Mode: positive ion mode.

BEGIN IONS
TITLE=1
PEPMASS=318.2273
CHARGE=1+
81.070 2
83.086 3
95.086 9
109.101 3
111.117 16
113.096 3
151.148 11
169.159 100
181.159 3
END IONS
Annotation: Likely formula C16H28O5 ([M+NH4]+, ion C16H32NO5+). Elutes at 594 s.
Peak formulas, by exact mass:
95.086 C7H11+
111.117 C8H15+
151.148 C11H19+ (C5H13NO5 lost)
169.159 C11H21O+ (C5H11NO4 lost)

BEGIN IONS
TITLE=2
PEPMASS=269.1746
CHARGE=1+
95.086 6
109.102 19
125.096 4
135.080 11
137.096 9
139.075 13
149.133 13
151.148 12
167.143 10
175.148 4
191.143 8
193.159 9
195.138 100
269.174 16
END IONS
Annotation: The ion is C15H25O4+. Elutes at 587 s.
Peak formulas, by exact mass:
95.086 C7H11+ (C8H14O4 lost)
109.102 C8H13+ (C7H12O4 lost)
125.096 C8H13O+ (C7H12O3 lost)
135.080 C9H11O+ (C6H14O3 lost)
137.096 C9H13O+ (C6H12O3 lost)
139.075 C8H11O2+ (C7H14O2 lost)
149.133 C11H17+ (C4H8O4 lost)
151.148 C11H19+ (C4H6O4 lost)
167.143 C11H19O+ (C4H6O3 lost)
175.148 C13H19+ (C2H6O4 lost)
191.143 C13H19O+ (C2H6O3 lost)
193.159 C13H21O+ (C2H4O3 lost)
195.138 C12H19O2+ (C3H6O2 lost)
269.174 C15H25O4+ precursor

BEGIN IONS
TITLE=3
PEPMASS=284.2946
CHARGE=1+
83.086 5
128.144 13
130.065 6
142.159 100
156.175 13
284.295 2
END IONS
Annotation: The ion is C18H38NO+. Elutes at 594 s.
Peak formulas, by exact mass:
83.086 C6H11+
128.144 C8H18N+ (C10H20O lost)
142.159 C9H20N+ (C9H18O lost)
156.175 C10H22N+ (C8H16O lost)
284.295 C18H38NO+ precursor

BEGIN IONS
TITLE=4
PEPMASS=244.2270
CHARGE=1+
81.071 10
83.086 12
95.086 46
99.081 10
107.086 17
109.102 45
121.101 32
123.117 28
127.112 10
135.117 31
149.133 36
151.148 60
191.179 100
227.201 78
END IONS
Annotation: The ion is C14H30NO2+. Elutes at 582 s.
Peak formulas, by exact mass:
81.071 C6H9+ (C8H21NO2 lost)
83.086 C6H11+ (C8H19NO2 lost)
95.086 C7H11+ (C7H19NO2 lost)
99.081 C6H11O+ (C8H19NO lost)
107.086 C8H11+ (C6H19NO2 lost)
109.102 C8H13+ (C6H17NO2 lost)
121.101 C9H13+ (C5H17NO2 lost)
123.117 C9H15+ (C5H15NO2 lost)
127.112 C8H15O+ (C6H15NO lost)
149.133 C11H17+ (C3H13NO2 lost)
151.148 C11H19+ (C3H11NO2 lost)
191.179 C14H23+ (2 H2O + NH3 lost)
227.201 C14H27O2+ (NH3 lost)

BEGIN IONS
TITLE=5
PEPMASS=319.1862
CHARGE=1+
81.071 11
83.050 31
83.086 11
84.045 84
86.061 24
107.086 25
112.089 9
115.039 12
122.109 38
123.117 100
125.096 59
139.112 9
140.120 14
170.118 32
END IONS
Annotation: Tentative composition C14H27N2O6+. Another ion of the same compound would help confirm this. Elutes at 585 s.
Peak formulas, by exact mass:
81.071 C6H9+
83.050 C5H7O+
83.086 C6H11+
84.045 C4H6NO+
86.061 C4H8NO+
107.086 C8H11+
115.039 C5H7O3+
123.117 C9H15+ (C5H12N2O6 lost)
125.096 C8H13O+ (C6H14N2O5 lost)
139.112 C9H15O+ (C5H12N2O5 lost)
170.118 C9H16NO2+ (C5H11NO4 lost)

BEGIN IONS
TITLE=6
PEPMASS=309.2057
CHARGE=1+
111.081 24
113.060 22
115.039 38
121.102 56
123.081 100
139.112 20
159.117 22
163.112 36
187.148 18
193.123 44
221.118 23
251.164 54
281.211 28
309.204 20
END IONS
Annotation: Tentative composition C18H29O4+. Elutes at 591 s.
Peak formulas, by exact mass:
111.081 C7H11O+ (C11H18O3 lost)
113.060 C6H9O2+ (C12H20O2 lost)
115.039 C5H7O3+ (C13H22O lost)
121.102 C9H13+ (C9H16O4 lost)
123.081 C8H11O+ (C10H18O3 lost)
139.112 C9H15O+ (C9H14O3 lost)
159.117 C12H15+ (C6H14O4 lost)
163.112 C11H15O+ (C7H14O3 lost)
187.148 C14H19+ (C4H10O4 lost)
193.123 C12H17O2+ (C6H12O2 lost)
221.118 C13H17O3+ (C5H12O lost)
251.164 C15H23O3+ (C3H6O lost)
309.204 C18H29O4+ precursor

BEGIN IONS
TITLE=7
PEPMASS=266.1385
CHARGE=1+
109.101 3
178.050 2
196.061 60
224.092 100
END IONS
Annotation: The ion is C14H20NO4+. Elutes at 581 s.
Peak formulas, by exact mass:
196.061 C9H10NO4+ (C5H10 lost)
224.092 C11H14NO4+ (C3H6 lost)

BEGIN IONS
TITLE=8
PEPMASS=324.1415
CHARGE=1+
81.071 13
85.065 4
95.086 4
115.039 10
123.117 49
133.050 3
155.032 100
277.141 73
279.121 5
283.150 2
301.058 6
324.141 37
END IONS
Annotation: Likely formula C14H23NO6 ([M+Na]+, ion C14H23NNaO6+). Likely class: Fatty Acyls. Elutes at 585 s.
Peak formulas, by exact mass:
81.071 C6H9+
95.086 C7H11+
115.039 C5H7O3+
123.117 C9H15+
155.032 C5H8NaO4+ (C9H15NO2 lost)
279.121 C13H20NaO5+ (CH3NO lost)
324.141 C14H23NNaO6+ precursor

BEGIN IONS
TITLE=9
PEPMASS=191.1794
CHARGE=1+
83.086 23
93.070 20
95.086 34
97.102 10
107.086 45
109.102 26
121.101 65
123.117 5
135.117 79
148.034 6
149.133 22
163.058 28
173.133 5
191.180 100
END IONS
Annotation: The ion is C14H23+. Elutes at 583 s.
Peak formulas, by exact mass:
83.086 C6H11+ (C8H12 lost)
93.070 C7H9+ (C7H14 lost)
95.086 C7H11+ (C7H12 lost)
97.102 C7H13+ (C7H10 lost)
107.086 C8H11+ (C6H12 lost)
109.102 C8H13+ (C6H10 lost)
121.101 C9H13+ (C5H10 lost)
123.117 C9H15+ (C5H8 lost)
135.117 C10H15+ (C4H8 lost)
149.133 C11H17+ (C3H6 lost)
191.180 C14H23+ precursor

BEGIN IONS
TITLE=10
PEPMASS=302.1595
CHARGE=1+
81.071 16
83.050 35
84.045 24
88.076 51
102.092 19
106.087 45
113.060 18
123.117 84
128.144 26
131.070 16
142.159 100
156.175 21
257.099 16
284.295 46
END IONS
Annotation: The ion is C14H24NO6+. Elutes at 585 s.
Peak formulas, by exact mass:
81.071 C6H9+
83.050 C5H7O+
113.060 C6H9O2+ (C8H15NO4 lost)
123.117 C9H15+ (C5H9NO6 lost)
131.070 C6H11O3+ (C8H13NO3 lost)
156.175 C10H22N+ (C4H2O6 lost)

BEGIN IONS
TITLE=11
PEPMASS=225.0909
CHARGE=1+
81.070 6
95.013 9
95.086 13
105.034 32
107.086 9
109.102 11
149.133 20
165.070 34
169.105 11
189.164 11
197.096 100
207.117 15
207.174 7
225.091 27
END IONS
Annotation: The ion is C15H13O2+. Elutes at 589 s.
Peak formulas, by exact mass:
95.013 C5H3O2+ (C10H10 lost)
105.034 C7H5O+ (C8H8O lost)
165.070 C13H9+ (C2H4O2 lost)
197.096 C14H13O+ (CO lost)
225.091 C15H13O2+ precursor

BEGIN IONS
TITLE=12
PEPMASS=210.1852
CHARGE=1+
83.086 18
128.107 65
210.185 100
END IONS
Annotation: The ion is C13H24NO+. Elutes at 587 s.
Ranked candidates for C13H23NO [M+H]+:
N,N-dicyclohexylformamide, O=CN(C1CCCCC1)C1CCCCC1 (22%)
N-cyclohexylcyclohexanecarboxamide, O=C(NC1CCCCC1)C1CCCCC1 (5%)
not listed (73%)
Peak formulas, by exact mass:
83.086 C6H11+ (C7H13NO lost)
128.107 C7H14NO+ (C6H10 lost)
210.185 C13H24NO+ precursor

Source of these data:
Source given for the study: environmental samples
Mass spectrometer: Q Exactive
Study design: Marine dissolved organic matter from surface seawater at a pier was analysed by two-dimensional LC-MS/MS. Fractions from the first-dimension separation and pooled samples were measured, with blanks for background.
Run details: method: acidic mobile phase; material: seawater dissolved organic matter; setting: surface seawater, pier
Data set: 2D-DOM I
